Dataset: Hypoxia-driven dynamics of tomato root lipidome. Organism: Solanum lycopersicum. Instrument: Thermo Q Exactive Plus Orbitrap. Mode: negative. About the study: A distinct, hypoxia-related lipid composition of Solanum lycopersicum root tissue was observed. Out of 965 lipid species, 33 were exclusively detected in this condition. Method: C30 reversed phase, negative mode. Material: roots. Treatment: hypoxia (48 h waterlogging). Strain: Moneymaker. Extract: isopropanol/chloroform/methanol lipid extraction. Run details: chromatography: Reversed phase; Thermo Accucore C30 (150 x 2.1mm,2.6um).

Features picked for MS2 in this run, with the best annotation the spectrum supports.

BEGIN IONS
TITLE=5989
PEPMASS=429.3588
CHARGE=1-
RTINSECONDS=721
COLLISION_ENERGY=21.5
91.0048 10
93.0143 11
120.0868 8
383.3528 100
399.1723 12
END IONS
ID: Composition C25H49O5-; not identified further. (p = 0.96).
Assigned peaks: 383.3528 C24H47O3- (loss of CH2O2)

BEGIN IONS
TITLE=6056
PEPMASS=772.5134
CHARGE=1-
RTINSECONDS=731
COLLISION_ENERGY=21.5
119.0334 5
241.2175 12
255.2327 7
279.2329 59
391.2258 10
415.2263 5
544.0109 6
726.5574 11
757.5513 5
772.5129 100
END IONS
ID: Lipid PS 35:2 (C41H76NO10P, [M-H]-); chains and positions are not fixed. (p = 0.94).
Assigned peaks: 772.5129 C41H75NO10P- precursor; 415.2263 C21H36O6P-; 391.2258 C19H36O6P-; 279.2329 C18H31O2-; 255.2327 C16H31O2-; 241.2175 C15H29O2-

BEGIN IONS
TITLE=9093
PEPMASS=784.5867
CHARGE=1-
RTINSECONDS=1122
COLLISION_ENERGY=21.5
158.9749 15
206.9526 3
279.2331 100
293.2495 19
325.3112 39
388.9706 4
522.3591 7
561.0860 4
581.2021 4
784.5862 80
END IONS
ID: Composition C44H83NO8P-; not identified further. Likely class: Glycerophospholipids. (p = 1.00).
Assigned peaks: 784.5862 C44H83NO8P- precursor; 325.3112 C21H41O2-; 279.2331 C18H31O2-

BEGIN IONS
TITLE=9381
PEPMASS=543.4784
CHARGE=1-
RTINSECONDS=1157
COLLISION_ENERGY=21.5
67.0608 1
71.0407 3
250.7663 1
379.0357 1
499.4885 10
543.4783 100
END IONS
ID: Composition C36H63O3-; not identified further. (p = 0.95).
Assigned peaks: 543.4783 C36H63O3- precursor; 499.4885 C35H63O- (loss of CO2)

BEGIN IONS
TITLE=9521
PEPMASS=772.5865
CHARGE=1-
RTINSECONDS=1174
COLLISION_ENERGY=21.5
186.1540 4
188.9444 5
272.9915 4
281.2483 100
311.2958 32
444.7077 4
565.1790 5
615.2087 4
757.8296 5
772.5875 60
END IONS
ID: Lipid PE 38:1 (C43H84NO8P, [M-H]-); chains and positions are not fixed. (p = 0.94).
Assigned peaks: 772.5875 C43H83NO8P- precursor; 311.2958 C20H39O2-; 281.2483 C18H33O2-

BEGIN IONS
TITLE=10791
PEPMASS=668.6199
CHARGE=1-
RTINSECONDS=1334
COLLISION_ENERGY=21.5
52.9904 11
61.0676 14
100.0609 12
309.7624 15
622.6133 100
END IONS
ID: Composition C41H82NO5-; not identified further. Likely class: Sphingolipids. (p = 0.99).
Assigned peaks: 622.6133 C40H80NO3- (loss of CH2O2)
